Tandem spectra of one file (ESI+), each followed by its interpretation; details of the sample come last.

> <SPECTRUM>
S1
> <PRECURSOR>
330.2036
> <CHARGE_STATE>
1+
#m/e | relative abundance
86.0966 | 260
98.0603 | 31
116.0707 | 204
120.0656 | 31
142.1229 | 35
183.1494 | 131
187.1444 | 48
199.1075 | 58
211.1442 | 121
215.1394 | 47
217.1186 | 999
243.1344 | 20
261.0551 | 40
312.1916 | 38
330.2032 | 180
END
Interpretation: Ion C15H28N3O5+, likely [M+H]+ of C15H27N3O5; structure open. (p = 0.99). Retention time: 1.2 min.
Annotated peaks: m/z 86.0966 C5H12N+; m/z 116.0707 C5H10NO2+; m/z 183.1494 C10H19N2O+; m/z 187.1444 C9H19N2O2+; m/z 199.1075 C9H15N2O3+; m/z 211.1442 C11H19N2O2+; m/z 215.1394 C10H19N2O3+; m/z 217.1186 C9H17N2O4+; m/z 330.2032 precursor
Candidates for C15H27N3O5 [M+H]+, with the chance of each: 0.30 Ile-Pro-Thr, CCC(C)C(N)C(=O)N1CCCC1C(=O)NC(C(=O)O)C(C)O; 0.17 Leu-Pro-Thr, CC(C)CC(N)C(=O)N1CCCC1C(=O)NC(C(=O)O)C(C)O; 0.53 other

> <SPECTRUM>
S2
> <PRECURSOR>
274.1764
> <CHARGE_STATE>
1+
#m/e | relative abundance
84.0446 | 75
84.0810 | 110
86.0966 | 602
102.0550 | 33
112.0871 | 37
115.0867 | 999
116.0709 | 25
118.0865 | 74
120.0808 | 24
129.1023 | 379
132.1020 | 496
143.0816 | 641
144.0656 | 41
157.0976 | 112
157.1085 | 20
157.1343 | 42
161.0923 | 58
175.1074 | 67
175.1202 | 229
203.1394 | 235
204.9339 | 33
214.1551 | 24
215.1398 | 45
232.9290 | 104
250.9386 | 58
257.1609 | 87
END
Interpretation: Ion C12H24N3O4+, likely [M+H]+ of C12H23N3O4; structure open. (p = 0.95). Retention time: 1.2 min.
Annotated peaks: m/z 84.0446 C4H6NO+; m/z 84.0810 C5H10N+; m/z 86.0966 C5H12N+; m/z 115.0867 C5H11N2O+; m/z 118.0865 C5H12NO2+; m/z 129.1023 C6H13N2O+; m/z 132.1020 C6H14NO2+; m/z 143.0816 C6H11N2O2+; m/z 144.0656 C6H10NO3+; m/z 157.0976 C7H13N2O2+; m/z 157.1343 C8H17N2O+; m/z 161.0923 C6H13N2O3+; m/z 175.1074 C7H15N2O3+; m/z 203.1394 C9H19N2O3+; m/z 215.1398 C10H19N2O3+
Candidates for C12H23N3O4 [M+H]+, with the chance of each: 0.19 Ala-Ala-Leu, CC(C)CC(NC(=O)C(C)NC(=O)C(C)N)C(=O)O; 0.14 Ala-Ala-Ile, CCC(C)C(NC(=O)C(C)NC(=O)C(C)N)C(=O)O; 0.67 other

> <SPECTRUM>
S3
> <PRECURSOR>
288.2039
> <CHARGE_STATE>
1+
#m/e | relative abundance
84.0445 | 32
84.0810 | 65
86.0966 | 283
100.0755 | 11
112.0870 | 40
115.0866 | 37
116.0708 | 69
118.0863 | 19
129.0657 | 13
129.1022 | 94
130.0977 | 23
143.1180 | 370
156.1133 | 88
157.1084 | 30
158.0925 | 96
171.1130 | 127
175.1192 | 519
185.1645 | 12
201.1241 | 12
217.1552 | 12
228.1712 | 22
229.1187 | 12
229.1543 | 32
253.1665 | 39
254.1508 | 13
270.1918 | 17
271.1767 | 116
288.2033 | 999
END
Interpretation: Level 3: C12H25N5O3 | [M+H]+ | isoleucylarginine or isomer | CCC(C)C(N)C(=O)NC(CCCN=C(N)N)C(=O)O. Retention time: 1.3 min.
Annotated peaks: m/z 84.0445 C4H6NO+; m/z 84.0810 C5H10N+; m/z 86.0966 C5H12N+; m/z 112.0870 C5H10N3+; m/z 115.0866 C5H11N2O+; m/z 116.0708 C5H10NO2+; m/z 129.1022 C6H13N2O+; m/z 130.0977 C5H12N3O+; m/z 143.1180 C7H15N2O+; m/z 156.1133 C7H14N3O+; m/z 157.1084 C6H13N4O+; m/z 158.0925 C6H12N3O2+; m/z 175.1192 C6H15N4O2+; m/z 228.1712 C11H22N3O2+; m/z 229.1543 C11H21N2O3+; m/z 253.1665 C12H21N4O2+; m/z 270.1918 C12H24N5O2+; m/z 271.1767 C12H23N4O3+; m/z 288.2033 precursor

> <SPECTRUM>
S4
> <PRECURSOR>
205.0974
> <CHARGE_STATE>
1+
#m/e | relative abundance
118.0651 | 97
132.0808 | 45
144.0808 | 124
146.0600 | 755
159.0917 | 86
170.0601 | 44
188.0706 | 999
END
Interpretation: Putatively Tryptophan (C11H12N2O2, [M+H]+): NC(Cc1c[nH]c2ccccc12)C(=O)O Ambiguous: O=C(O)CNCc1c[nH]c2ccccc12 fits too. Retention time: 1.3 min.
Annotated peaks: m/z 118.0651 C8H8N+; m/z 132.0808 C9H10N+; m/z 144.0808 C10H10N+; m/z 146.0600 C9H8NO+; m/z 159.0917 C10H11N2+; m/z 170.0601 C11H8NO+; m/z 188.0706 C11H10NO2+

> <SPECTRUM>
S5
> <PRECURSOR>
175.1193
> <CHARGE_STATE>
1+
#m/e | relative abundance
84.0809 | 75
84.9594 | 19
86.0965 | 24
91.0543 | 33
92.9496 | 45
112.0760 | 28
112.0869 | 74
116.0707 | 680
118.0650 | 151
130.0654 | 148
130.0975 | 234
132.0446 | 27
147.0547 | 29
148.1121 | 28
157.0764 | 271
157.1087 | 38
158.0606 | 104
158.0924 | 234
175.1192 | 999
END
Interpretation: The ion is C6H15N4O2+. May be an in-source fragment. (p = 1.00). Retention time: 1.3 min.
Annotated peaks: m/z 84.0809 C5H10N+; m/z 112.0869 C5H10N3+; m/z 116.0707 C5H10NO2+; m/z 130.0975 C5H12N3O+; m/z 157.1087 C6H13N4O+; m/z 158.0924 C6H12N3O2+; m/z 175.1192 precursor

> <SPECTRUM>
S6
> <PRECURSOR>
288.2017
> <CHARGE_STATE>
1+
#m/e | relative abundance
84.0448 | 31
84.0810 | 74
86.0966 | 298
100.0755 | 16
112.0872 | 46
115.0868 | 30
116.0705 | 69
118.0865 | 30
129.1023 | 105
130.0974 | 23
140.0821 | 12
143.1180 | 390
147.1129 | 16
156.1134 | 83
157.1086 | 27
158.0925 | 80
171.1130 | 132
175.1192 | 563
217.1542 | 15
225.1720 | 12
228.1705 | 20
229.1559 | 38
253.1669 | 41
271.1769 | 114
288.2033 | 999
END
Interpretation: Ion C12H26N5O3+, likely [M+H]+ of C12H25N5O3; structure open. (p = 0.75). Retention time: 1.3 min.
Annotated peaks: m/z 84.0448 C4H6NO+; m/z 84.0810 C5H10N+; m/z 86.0966 C5H12N+; m/z 112.0872 C5H10N3+; m/z 115.0868 C5H11N2O+; m/z 116.0705 C5H10NO2+; m/z 118.0865 C5H12NO2+; m/z 129.1023 C6H13N2O+; m/z 130.0974 C5H12N3O+; m/z 143.1180 C7H15N2O+; m/z 156.1134 C7H14N3O+; m/z 157.1086 C6H13N4O+; m/z 158.0925 C6H12N3O2+; m/z 171.1130 C8H15N2O2+; m/z 175.1192 C6H15N4O2+; m/z 229.1559 C11H21N2O3+; m/z 253.1669 C12H21N4O2+; m/z 271.1769 C12H23N4O3+; m/z 288.2033 precursor

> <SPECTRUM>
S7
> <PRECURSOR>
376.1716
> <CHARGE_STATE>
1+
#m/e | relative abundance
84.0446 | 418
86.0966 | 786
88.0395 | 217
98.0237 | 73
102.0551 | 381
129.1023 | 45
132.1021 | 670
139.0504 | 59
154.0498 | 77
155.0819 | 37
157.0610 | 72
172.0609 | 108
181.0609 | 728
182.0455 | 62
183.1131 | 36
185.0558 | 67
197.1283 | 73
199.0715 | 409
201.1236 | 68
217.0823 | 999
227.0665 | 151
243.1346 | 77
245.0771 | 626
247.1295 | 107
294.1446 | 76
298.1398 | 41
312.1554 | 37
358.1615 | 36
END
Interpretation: Ion C15H26N3O8+, likely [M+H]+ of C15H25N3O8; structure open. (p = 1.00). Retention time: 1.3 min.
Annotated peaks: m/z 84.0446 C4H6NO+; m/z 86.0966 C5H12N+; m/z 88.0395 C3H6NO2+; m/z 98.0237 C4H4NO2+; m/z 102.0551 C4H8NO2+; m/z 129.1023 C6H13N2O+; m/z 132.1021 C6H14NO2+; m/z 139.0504 C6H7N2O2+; m/z 154.0498 C7H8NO3+; m/z 157.0610 C6H9N2O3+; m/z 172.0609 C7H10NO4+; m/z 181.0609 C8H9N2O3+; m/z 182.0455 C8H8NO4+; m/z 185.0558 C7H9N2O4+; m/z 197.1283 C10H17N2O2+; m/z 199.0715 C8H11N2O4+; m/z 201.1236 C9H17N2O3+; m/z 217.0823 C8H13N2O5+; m/z 227.0665 C9H11N2O5+; m/z 243.1346 C11H19N2O4+; m/z 245.0771 C9H13N2O6+; m/z 247.1295 C10H19N2O5+; m/z 294.1446 C14H20N3O4+; m/z 298.1398 C13H20N3O5+
Candidates for C15H25N3O8 [M+H]+, with the chance of each: 0.10 Asp-Glu-Leu, CC(C)CC(NC(=O)C(CCC(=O)O)NC(=O)C(N)CC(=O)O)C(=O)O; 0.07 Asp-Glu-Ile, CCC(C)C(NC(=O)C(CCC(=O)O)NC(=O)C(N)CC(=O)O)C(=O)O; 0.04 Glu-Asp-Ile, CCC(C)C(NC(=O)C(CC(=O)O)NC(=O)C(N)CCC(=O)O)C(=O)O; 0.79 other

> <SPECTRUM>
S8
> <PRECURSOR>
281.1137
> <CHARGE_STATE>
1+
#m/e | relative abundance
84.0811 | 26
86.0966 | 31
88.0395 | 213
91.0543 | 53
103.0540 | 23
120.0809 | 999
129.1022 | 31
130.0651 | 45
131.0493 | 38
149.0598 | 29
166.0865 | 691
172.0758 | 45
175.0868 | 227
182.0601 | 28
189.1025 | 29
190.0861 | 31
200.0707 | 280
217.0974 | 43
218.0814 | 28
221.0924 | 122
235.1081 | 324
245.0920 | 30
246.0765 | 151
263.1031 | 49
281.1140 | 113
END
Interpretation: Putatively Asp-Phe (C13H16N2O5, [M+H]+): NC(CC(=O)O)C(=O)NC(Cc1ccccc1)C(=O)O No standard was run, so an isomer is possible. Retention time: 1.3 min.
Annotated peaks: m/z 88.0395 C3H6NO2+; m/z 91.0543 C7H7+ benzyl/tropylium; m/z 103.0540 C8H7+; m/z 120.0809 C8H10N+ phenylalanine immonium; m/z 130.0651 C9H8N+; m/z 131.0493 C9H7O+; m/z 149.0598 C9H9O2+; m/z 166.0865 C9H12NO2+; m/z 172.0758 C11H10NO+; m/z 175.0868 C10H11N2O+; m/z 182.0601 C12H8NO+; m/z 189.1025 C11H13N2O+; m/z 190.0861 C11H12NO2+; m/z 200.0707 C12H10NO2+; m/z 217.0974 C12H13N2O2+; m/z 218.0814 C12H12NO3+; m/z 221.0924 C11H13N2O3+; m/z 235.1081 C12H15N2O3+; m/z 245.0920 C13H13N2O3+; m/z 246.0765 C13H12NO4+; m/z 263.1031 C13H15N2O4+; m/z 281.1140 precursor

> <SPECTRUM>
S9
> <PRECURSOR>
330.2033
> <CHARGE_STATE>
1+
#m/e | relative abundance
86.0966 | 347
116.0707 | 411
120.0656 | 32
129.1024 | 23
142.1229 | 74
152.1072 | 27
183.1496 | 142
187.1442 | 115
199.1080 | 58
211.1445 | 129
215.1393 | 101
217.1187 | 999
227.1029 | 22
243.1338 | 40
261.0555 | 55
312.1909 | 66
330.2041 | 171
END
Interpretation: Ion C15H28N3O5+, likely [M+H]+ of C15H27N3O5; structure open. Class: Carboxylic acids and derivatives. (p = 0.97). Retention time: 1.3 min.
Annotated peaks: m/z 86.0966 C5H12N+; m/z 116.0707 C5H10NO2+; m/z 142.1229 C8H16NO+; m/z 183.1496 C10H19N2O+; m/z 187.1442 C9H19N2O2+; m/z 199.1080 C9H15N2O3+; m/z 211.1445 C11H19N2O2+; m/z 215.1393 C10H19N2O3+; m/z 217.1187 C9H17N2O4+; m/z 243.1338 C11H19N2O4+; m/z 312.1909 C15H26N3O4+; m/z 330.2041 precursor
Candidates for C15H27N3O5 [M+H]+, with the chance of each: 0.30 Ile-Pro-Thr, CCC(C)C(N)C(=O)N1CCCC1C(=O)NC(C(=O)O)C(C)O; 0.17 Leu-Pro-Thr, CC(C)CC(N)C(=O)N1CCCC1C(=O)NC(C(=O)O)C(C)O; 0.53 other

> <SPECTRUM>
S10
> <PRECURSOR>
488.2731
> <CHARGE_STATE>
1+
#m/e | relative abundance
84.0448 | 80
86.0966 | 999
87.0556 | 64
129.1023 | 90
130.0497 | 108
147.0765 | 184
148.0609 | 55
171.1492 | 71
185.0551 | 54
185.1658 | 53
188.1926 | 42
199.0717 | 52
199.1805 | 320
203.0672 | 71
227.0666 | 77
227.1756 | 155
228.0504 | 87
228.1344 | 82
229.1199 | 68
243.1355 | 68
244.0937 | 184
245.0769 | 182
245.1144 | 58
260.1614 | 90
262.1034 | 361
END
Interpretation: The ion is C21H38N5O8+. (p = 0.95). Retention time: 1.3 min.
Annotated peaks: m/z 84.0448 C4H6NO+; m/z 86.0966 C5H12N+; m/z 87.0556 C3H7N2O+; m/z 129.1023 C6H13N2O+; m/z 130.0497 C5H8NO3+; m/z 147.0765 C5H11N2O3+; m/z 148.0609 C5H10NO4+; m/z 171.1492 C9H19N2O+; m/z 185.0551 C7H9N2O4+; m/z 185.1658 C10H21N2O+; m/z 199.0717 C8H11N2O4+; m/z 199.1805 C11H23N2O+; m/z 203.0672 C7H11N2O5+; m/z 227.0666 C9H11N2O5+; m/z 227.1756 C12H23N2O2+; m/z 228.0504 C9H10NO6+; m/z 228.1344 C10H18N3O3+; m/z 243.1355 C11H19N2O4+; m/z 244.0937 C9H14N3O5+; m/z 245.0769 C9H13N2O6+; m/z 245.1144 C10H17N2O5+; m/z 260.1614 C11H22N3O4+; m/z 262.1034 C9H16N3O6+

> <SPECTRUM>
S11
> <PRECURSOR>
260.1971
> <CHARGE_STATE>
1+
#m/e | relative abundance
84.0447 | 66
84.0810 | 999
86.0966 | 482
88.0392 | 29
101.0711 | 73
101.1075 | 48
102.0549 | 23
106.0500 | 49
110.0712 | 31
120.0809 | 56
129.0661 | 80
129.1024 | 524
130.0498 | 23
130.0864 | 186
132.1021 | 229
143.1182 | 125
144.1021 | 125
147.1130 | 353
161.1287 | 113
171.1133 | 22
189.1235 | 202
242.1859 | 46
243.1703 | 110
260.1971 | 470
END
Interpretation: Formula C12H25N3O3, ion [M+H]+. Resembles H-Lys-Leu-OH (CC(C)CC(NC(=O)C(N)CCCCN)C(=O)O) but not peak for peak; possibly an isomer. Alternative with the same formula: isoleucyl-lysine (CCC(C)C(N)C(=O)NC(CCCCN)C(=O)O). Retention time: 1.4 min.
Annotated peaks: m/z 84.0447 C4H6NO+; m/z 84.0810 C5H10N+; m/z 86.0966 C5H12N+; m/z 101.1075 C5H13N2+; m/z 102.0549 C4H8NO2+; m/z 120.0809 C8H10N+; m/z 129.1024 C6H13N2O+; m/z 130.0498 C5H8NO3+; m/z 130.0864 C6H12NO2+; m/z 132.1021 C6H14NO2+; m/z 143.1182 C7H15N2O+; m/z 147.1130 C6H15N2O2+; m/z 242.1859 C12H24N3O2+; m/z 243.1703 C12H23N2O3+; m/z 260.1971 precursor

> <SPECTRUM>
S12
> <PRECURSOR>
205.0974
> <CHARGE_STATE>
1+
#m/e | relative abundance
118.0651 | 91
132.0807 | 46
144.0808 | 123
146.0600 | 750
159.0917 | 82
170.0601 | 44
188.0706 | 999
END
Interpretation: Level 2: Tryptophan | C11H12N2O2 | [M+H]+ | C(=O)(O)C(N)Cc1c[nH]c2ccccc12 The spectrum does not separate it from O=C(O)CNCc1c[nH]c2ccccc12. Retention time: 1.4 min.
Annotated peaks: m/z 118.0651 C8H8N+; m/z 132.0807 C9H10N+; m/z 144.0808 C10H10N+; m/z 146.0600 C9H8NO+; m/z 159.0917 C10H11N2+; m/z 170.0601 C11H8NO+; m/z 188.0706 C11H10NO2+

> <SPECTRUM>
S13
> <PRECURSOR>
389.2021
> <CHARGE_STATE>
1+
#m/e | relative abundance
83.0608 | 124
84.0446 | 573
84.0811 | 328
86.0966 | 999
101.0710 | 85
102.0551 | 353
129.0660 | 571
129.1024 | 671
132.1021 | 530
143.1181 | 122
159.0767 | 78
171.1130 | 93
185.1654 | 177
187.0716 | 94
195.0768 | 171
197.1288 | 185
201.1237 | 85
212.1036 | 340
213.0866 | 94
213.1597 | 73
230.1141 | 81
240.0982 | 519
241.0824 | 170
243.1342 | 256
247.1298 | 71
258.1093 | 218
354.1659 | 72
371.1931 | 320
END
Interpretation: Ion C16H29N4O7+, likely [M+H]+ of C16H28N4O7; structure open. (p = 0.96). Retention time: 1.4 min.
Annotated peaks: m/z 83.0608 C4H7N2+; m/z 84.0446 C4H6NO+; m/z 84.0811 C5H10N+; m/z 86.0966 C5H12N+; m/z 101.0710 C4H9N2O+; m/z 102.0551 C4H8NO2+; m/z 129.0660 C5H9N2O2+; m/z 129.1024 C6H13N2O+; m/z 132.1021 C6H14NO2+; m/z 143.1181 C7H15N2O+; m/z 159.0767 C6H11N2O3+; m/z 171.1130 C8H15N2O2+; m/z 185.1654 C10H21N2O+; m/z 187.0716 C7H11N2O4+; m/z 195.0768 C9H11N2O3+; m/z 197.1288 C10H17N2O2+; m/z 201.1237 C9H17N2O3+; m/z 212.1036 C9H14N3O3+; m/z 213.0866 C9H13N2O4+; m/z 213.1597 C11H21N2O2+; m/z 230.1141 C9H16N3O4+; m/z 240.0982 C10H14N3O4+; m/z 241.0824 C10H13N2O5+; m/z 243.1342 C11H19N2O4+; m/z 247.1298 C10H19N2O5+; m/z 258.1093 C10H16N3O5+; m/z 354.1659 C16H24N3O6+; m/z 371.1931 C16H27N4O6+
Candidates for C16H28N4O7 [M+H]+, with the chance of each: 0.06 Gln-Glu-Ile, CCC(C)C(NC(=O)C(CCC(=O)O)NC(=O)C(N)CCC(N)=O)C(=O)O; 0.04 Glu-Gln-Ile, CCC(C)C(NC(=O)C(CCC(N)=O)NC(=O)C(N)CCC(=O)O)C(=O)O; 0.90 other

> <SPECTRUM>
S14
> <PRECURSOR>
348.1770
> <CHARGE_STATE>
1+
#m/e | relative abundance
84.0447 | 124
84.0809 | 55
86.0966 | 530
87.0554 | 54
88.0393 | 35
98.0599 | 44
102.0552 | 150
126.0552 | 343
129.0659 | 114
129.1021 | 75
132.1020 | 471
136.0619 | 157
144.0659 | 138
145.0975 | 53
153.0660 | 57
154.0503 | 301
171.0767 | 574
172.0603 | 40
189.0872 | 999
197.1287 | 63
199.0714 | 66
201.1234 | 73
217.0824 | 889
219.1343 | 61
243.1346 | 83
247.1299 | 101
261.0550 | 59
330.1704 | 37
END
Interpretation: Ion C14H26N3O7+, likely [M+H]+ of C14H25N3O7; structure open. (p = 1.00). Retention time: 1.4 min.
Annotated peaks: m/z 84.0447 C4H6NO+; m/z 84.0809 C5H10N+; m/z 86.0966 C5H12N+; m/z 87.0554 C3H7N2O+; m/z 98.0599 C5H8NO+; m/z 102.0552 C4H8NO2+; m/z 126.0552 C6H8NO2+; m/z 129.0659 C5H9N2O2+; m/z 129.1021 C6H13N2O+; m/z 132.1020 C6H14NO2+; m/z 144.0659 C6H10NO3+; m/z 145.0975 C6H13N2O2+; m/z 153.0660 C7H9N2O2+; m/z 154.0503 C7H8NO3+; m/z 171.0767 C7H11N2O3+; m/z 189.0872 C7H13N2O4+; m/z 197.1287 C10H17N2O2+; m/z 199.0714 C8H11N2O4+; m/z 201.1234 C9H17N2O3+; m/z 217.0824 C8H13N2O5+; m/z 219.1343 C9H19N2O4+; m/z 243.1346 C11H19N2O4+; m/z 247.1299 C10H19N2O5+

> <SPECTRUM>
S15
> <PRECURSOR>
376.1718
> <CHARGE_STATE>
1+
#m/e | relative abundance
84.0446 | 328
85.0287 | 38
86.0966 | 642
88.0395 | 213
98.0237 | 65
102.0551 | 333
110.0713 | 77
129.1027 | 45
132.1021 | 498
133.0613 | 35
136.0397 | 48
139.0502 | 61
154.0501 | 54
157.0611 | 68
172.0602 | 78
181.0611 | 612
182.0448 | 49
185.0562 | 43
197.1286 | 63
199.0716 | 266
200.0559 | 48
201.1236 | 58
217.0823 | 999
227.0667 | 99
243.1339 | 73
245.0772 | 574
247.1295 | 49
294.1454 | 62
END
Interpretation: Ion C15H26N3O8+, likely [M+H]+ of C15H25N3O8; structure open. Class: Polypeptides. (p = 1.00). Retention time: 1.4 min.
Annotated peaks: m/z 84.0446 C4H6NO+; m/z 86.0966 C5H12N+; m/z 88.0395 C3H6NO2+; m/z 98.0237 C4H4NO2+; m/z 102.0551 C4H8NO2+; m/z 110.0713 C5H8N3+; m/z 129.1027 C6H13N2O+; m/z 132.1021 C6H14NO2+; m/z 136.0397 C7H6NO2+; m/z 139.0502 C6H7N2O2+; m/z 154.0501 C7H8NO3+; m/z 157.0611 C6H9N2O3+; m/z 172.0602 C7H10NO4+; m/z 181.0611 C8H9N2O3+; m/z 182.0448 C8H8NO4+; m/z 185.0562 C7H9N2O4+; m/z 197.1286 C10H17N2O2+; m/z 199.0716 C8H11N2O4+; m/z 200.0559 C8H10NO5+; m/z 201.1236 C9H17N2O3+; m/z 217.0823 C8H13N2O5+; m/z 227.0667 C9H11N2O5+; m/z 243.1339 C11H19N2O4+; m/z 245.0772 C9H13N2O6+; m/z 247.1295 C10H19N2O5+; m/z 294.1454 C14H20N3O4+
Candidates for C15H25N3O8 [M+H]+, with the chance of each: 0.10 Asp-Glu-Leu, CC(C)CC(NC(=O)C(CCC(=O)O)NC(=O)C(N)CC(=O)O)C(=O)O; 0.07 Asp-Glu-Ile, CCC(C)C(NC(=O)C(CCC(=O)O)NC(=O)C(N)CC(=O)O)C(=O)O; 0.04 Glu-Asp-Ile, CCC(C)C(NC(=O)C(CC(=O)O)NC(=O)C(N)CCC(=O)O)C(=O)O; 0.79 other

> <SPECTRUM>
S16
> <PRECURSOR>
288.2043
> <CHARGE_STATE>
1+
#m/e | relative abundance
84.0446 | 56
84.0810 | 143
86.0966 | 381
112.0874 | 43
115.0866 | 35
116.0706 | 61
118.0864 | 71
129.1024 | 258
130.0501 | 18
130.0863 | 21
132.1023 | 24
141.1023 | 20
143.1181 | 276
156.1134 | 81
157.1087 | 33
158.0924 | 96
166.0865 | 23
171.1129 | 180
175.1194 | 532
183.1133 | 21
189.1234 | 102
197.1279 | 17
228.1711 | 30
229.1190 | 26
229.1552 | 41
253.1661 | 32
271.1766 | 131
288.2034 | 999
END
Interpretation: [M+H]+ of C12H25N5O3. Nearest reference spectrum isoleucylarginine, C(=O)(O)C(CCCN=C(N)N)NC(=O)C(N)C(C)CC; the fit is partial, so an isomer is as likely. Retention time: 1.4 min.
Annotated peaks: m/z 84.0446 C4H6NO+; m/z 84.0810 C5H10N+; m/z 86.0966 C5H12N+; m/z 112.0874 C5H10N3+; m/z 115.0866 C5H11N2O+; m/z 116.0706 C5H10NO2+; m/z 129.1024 C6H13N2O+; m/z 130.0863 C6H12NO2+; m/z 132.1023 C6H14NO2+; m/z 143.1181 C7H15N2O+; m/z 156.1134 C7H14N3O+; m/z 157.1087 C6H13N4O+; m/z 158.0924 C6H12N3O2+; m/z 175.1194 C6H15N4O2+; m/z 228.1711 C11H22N3O2+; m/z 229.1552 C11H21N2O3+; m/z 253.1661 C12H21N4O2+; m/z 271.1766 C12H23N4O3+; m/z 288.2034 precursor

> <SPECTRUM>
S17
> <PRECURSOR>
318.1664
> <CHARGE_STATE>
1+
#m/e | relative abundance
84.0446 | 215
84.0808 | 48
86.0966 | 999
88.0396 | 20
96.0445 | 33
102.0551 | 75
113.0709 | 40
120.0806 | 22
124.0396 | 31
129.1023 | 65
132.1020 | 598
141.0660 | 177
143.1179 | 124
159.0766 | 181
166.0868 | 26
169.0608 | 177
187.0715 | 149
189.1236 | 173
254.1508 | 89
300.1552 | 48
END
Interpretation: Ion C13H24N3O6+, likely [M+H]+ of C13H23N3O6; structure open. (p = 1.00). Retention time: 1.4 min.
Annotated peaks: m/z 84.0446 C4H6NO+; m/z 84.0808 C5H10N+; m/z 86.0966 C5H12N+; m/z 102.0551 C4H8NO2+; m/z 113.0709 C5H9N2O+; m/z 129.1023 C6H13N2O+; m/z 132.1020 C6H14NO2+; m/z 141.0660 C6H9N2O2+; m/z 143.1179 C7H15N2O+; m/z 159.0766 C6H11N2O3+; m/z 169.0608 C7H9N2O3+; m/z 187.0715 C7H11N2O4+; m/z 189.1236 C8H17N2O3+; m/z 254.1508 C12H20N3O3+; m/z 300.1552 C13H22N3O5+
Candidates for C13H23N3O6 [M+H]+, with the chance of each: 0.16 Glu-Gly-Leu, CC(C)CC(NC(=O)CNC(=O)C(N)CCC(=O)O)C(=O)O; 0.08 Glu-Gly-Ile, CCC(C)C(NC(=O)CNC(=O)C(N)CCC(=O)O)C(=O)O; 0.76 other

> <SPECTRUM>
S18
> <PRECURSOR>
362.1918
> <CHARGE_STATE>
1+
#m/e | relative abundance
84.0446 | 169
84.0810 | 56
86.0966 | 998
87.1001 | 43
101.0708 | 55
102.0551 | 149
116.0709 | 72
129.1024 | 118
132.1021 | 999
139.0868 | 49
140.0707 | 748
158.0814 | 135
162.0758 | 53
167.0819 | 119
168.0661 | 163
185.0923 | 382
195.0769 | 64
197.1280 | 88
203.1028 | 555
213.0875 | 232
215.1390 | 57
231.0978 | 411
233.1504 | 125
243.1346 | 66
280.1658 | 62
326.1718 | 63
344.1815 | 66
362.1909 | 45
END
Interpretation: Ion C15H28N3O7+, likely [M+H]+ of C15H27N3O7; structure open. (p = 1.00). Retention time: 1.4 min.
Annotated peaks: m/z 84.0446 C4H6NO+; m/z 84.0810 C5H10N+; m/z 86.0966 C5H12N+; m/z 101.0708 C4H9N2O+; m/z 102.0551 C4H8NO2+; m/z 116.0709 C5H10NO2+; m/z 129.1024 C6H13N2O+; m/z 132.1021 C6H14NO2+; m/z 139.0868 C7H11N2O+; m/z 140.0707 C7H10NO2+; m/z 158.0814 C7H12NO3+; m/z 162.0758 C6H12NO4+; m/z 167.0819 C8H11N2O2+; m/z 168.0661 C8H10NO3+; m/z 185.0923 C8H13N2O3+; m/z 195.0769 C9H11N2O3+; m/z 197.1280 C10H17N2O2+; m/z 203.1028 C8H15N2O4+; m/z 213.0875 C9H13N2O4+; m/z 215.1390 C10H19N2O3+; m/z 231.0978 C9H15N2O5+; m/z 233.1504 C10H21N2O4+; m/z 243.1346 C11H19N2O4+; m/z 280.1658 C14H22N3O3+; m/z 326.1718 C15H24N3O5+; m/z 344.1815 C15H26N3O6+; m/z 362.1909 precursor
Candidates for C15H27N3O7 [M+H]+, with the chance of each: 0.07 Glu-Thr-Leu, CC(C)CC(NC(=O)C(NC(=O)C(N)CCC(=O)O)C(C)O)C(=O)O; 0.04 Glu-Thr-Ile, CCC(C)C(NC(=O)C(NC(=O)C(N)CCC(=O)O)C(C)O)C(=O)O; 0.89 other

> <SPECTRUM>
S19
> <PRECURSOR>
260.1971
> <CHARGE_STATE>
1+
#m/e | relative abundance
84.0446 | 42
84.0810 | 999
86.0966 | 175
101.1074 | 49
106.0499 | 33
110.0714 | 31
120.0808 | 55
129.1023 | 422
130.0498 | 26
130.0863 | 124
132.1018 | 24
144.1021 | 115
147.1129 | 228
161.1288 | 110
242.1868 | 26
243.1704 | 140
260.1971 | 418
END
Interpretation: C12H25N3O3, seen as [M+H]+. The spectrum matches H-Lys-Leu-OH, CC(C)CC(NC(=O)C(N)CCCCN)C(=O)O (MSI level 2). The isomer Lysyl-Isoleucine (CCC(C)C(NC(=O)C(N)CCCCN)C(=O)O) fits about as well. Retention time: 1.5 min.
Annotated peaks: m/z 84.0446 C4H6NO+; m/z 84.0810 C5H10N+; m/z 86.0966 C5H12N+; m/z 101.1074 C5H13N2+; m/z 120.0808 C8H10N+; m/z 129.1023 C6H13N2O+; m/z 130.0498 C5H8NO3+; m/z 130.0863 C6H12NO2+; m/z 132.1018 C6H14NO2+; m/z 147.1129 C6H15N2O2+; m/z 242.1868 C12H24N3O2+; m/z 243.1704 C12H23N2O3+; m/z 260.1971 precursor

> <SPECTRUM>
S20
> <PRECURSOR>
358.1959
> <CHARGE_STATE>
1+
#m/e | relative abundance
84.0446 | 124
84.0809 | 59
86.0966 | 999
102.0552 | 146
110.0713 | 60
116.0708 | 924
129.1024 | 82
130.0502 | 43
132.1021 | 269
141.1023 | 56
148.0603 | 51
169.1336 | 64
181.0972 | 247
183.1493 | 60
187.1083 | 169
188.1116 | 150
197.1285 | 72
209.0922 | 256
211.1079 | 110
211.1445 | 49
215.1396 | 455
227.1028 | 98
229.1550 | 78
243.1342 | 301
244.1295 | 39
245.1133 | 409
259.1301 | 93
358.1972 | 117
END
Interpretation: Ion C16H28N3O6+, likely [M+H]+ of C16H27N3O6; structure open. (p = 1.00). Retention time: 1.5 min.
Annotated peaks: m/z 84.0446 C4H6NO+; m/z 84.0809 C5H10N+; m/z 86.0966 C5H12N+; m/z 102.0552 C4H8NO2+; m/z 110.0713 C5H8N3+; m/z 116.0708 C5H10NO2+; m/z 129.1024 C6H13N2O+; m/z 130.0502 C5H8NO3+; m/z 132.1021 C6H14NO2+; m/z 141.1023 C7H13N2O+; m/z 148.0603 C5H10NO4+; m/z 169.1336 C9H17N2O+; m/z 181.0972 C9H13N2O2+; m/z 183.1493 C10H19N2O+; m/z 187.1083 C8H15N2O3+; m/z 197.1285 C10H17N2O2+; m/z 209.0922 C10H13N2O3+; m/z 211.1079 C10H15N2O3+; m/z 211.1445 C11H19N2O2+; m/z 215.1396 C10H19N2O3+; m/z 227.1028 C10H15N2O4+; m/z 229.1550 C11H21N2O3+; m/z 243.1342 C11H19N2O4+; m/z 245.1133 C10H17N2O5+; m/z 259.1301 C11H19N2O5+; m/z 358.1972 precursor
Candidates for C16H27N3O6 [M+H]+, with the chance of each: 0.05 Glu-Ile-Pro, CCC(C)C(NC(=O)C(N)CCC(=O)O)C(=O)N1CCCC1C(=O)O; 0.05 Glu-Leu-Pro, CC(C)CC(NC(=O)C(N)CCC(=O)O)C(=O)N1CCCC1C(=O)O; 0.04 Ile-Glu-Pro, CCC(C)C(N)C(=O)NC(CCC(=O)O)C(=O)N1CCCC1C(=O)O; 0.04 Leu-Glu-Pro, CC(C)CC(N)C(=O)NC(CCC(=O)O)C(=O)N1CCCC1C(=O)O; 0.82 other

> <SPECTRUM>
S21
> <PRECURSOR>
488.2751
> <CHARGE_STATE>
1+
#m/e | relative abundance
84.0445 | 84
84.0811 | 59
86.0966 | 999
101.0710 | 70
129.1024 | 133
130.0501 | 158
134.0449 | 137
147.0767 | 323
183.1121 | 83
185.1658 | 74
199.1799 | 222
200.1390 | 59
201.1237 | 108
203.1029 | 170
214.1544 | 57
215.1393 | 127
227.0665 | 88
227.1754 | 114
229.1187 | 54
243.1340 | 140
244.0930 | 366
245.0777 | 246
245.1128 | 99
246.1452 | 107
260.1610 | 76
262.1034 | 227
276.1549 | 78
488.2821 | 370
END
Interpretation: Ion C21H38N5O8+, likely [M+H]+ of C21H37N5O8; structure open. (p = 0.93). Retention time: 1.5 min.
Annotated peaks: m/z 84.0445 C4H6NO+; m/z 84.0811 C5H10N+; m/z 86.0966 C5H12N+; m/z 101.0710 C4H9N2O+; m/z 129.1024 C6H13N2O+; m/z 130.0501 C5H8NO3+; m/z 134.0449 C4H8NO4+; m/z 147.0767 C5H11N2O3+; m/z 183.1121 C9H15N2O2+; m/z 185.1658 C10H21N2O+; m/z 199.1799 C11H23N2O+; m/z 200.1390 C9H18N3O2+; m/z 201.1237 C9H17N2O3+; m/z 203.1029 C8H15N2O4+; m/z 214.1544 C10H20N3O2+; m/z 215.1393 C10H19N2O3+; m/z 227.0665 C9H11N2O5+; m/z 227.1754 C12H23N2O2+; m/z 229.1187 C10H17N2O4+; m/z 243.1340 C11H19N2O4+; m/z 244.0930 C9H14N3O5+; m/z 245.0777 C9H13N2O6+; m/z 245.1128 C10H17N2O5+; m/z 246.1452 C10H20N3O4+; m/z 260.1610 C11H22N3O4+; m/z 262.1034 C9H16N3O6+; m/z 276.1549 C11H22N3O5+

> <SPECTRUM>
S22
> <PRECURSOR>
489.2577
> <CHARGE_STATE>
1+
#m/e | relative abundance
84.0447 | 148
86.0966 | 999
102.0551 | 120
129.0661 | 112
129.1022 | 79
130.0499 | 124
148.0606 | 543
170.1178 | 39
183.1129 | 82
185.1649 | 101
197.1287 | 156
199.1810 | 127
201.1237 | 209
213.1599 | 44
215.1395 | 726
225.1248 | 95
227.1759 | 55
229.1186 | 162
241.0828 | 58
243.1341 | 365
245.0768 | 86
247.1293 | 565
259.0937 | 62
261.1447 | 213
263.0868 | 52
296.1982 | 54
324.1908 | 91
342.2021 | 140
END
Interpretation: Ion C21H37N4O9+, likely [M+H]+ of C21H36N4O9; structure open. (p = 0.97). Retention time: 1.5 min.
Annotated peaks: m/z 84.0447 C4H6NO+; m/z 86.0966 C5H12N+; m/z 102.0551 C4H8NO2+; m/z 129.0661 C5H9N2O2+; m/z 129.1022 C6H13N2O+; m/z 130.0499 C5H8NO3+; m/z 148.0606 C5H10NO4+; m/z 183.1129 C9H15N2O2+; m/z 185.1649 C10H21N2O+; m/z 197.1287 C10H17N2O2+; m/z 199.1810 C11H23N2O+; m/z 201.1237 C9H17N2O3+; m/z 213.1599 C11H21N2O2+; m/z 215.1395 C10H19N2O3+; m/z 225.1248 C11H17N2O3+; m/z 227.1759 C12H23N2O2+; m/z 229.1186 C10H17N2O4+; m/z 241.0828 C10H13N2O5+; m/z 243.1341 C11H19N2O4+; m/z 245.0768 C9H13N2O6+; m/z 247.1293 C10H19N2O5+; m/z 259.0937 C10H15N2O6+; m/z 261.1447 C11H21N2O5+; m/z 296.1982 C15H26N3O3+; m/z 324.1908 C16H26N3O4+; m/z 342.2021 C16H28N3O5+

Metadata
Source: Bacillus subtilis
Mass spectrometer: Q Exactive
Study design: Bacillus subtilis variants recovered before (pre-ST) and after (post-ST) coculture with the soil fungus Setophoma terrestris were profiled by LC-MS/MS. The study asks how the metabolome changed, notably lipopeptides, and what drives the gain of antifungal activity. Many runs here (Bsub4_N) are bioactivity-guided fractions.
Project: Bacillus-Fungus interaction IV
Repository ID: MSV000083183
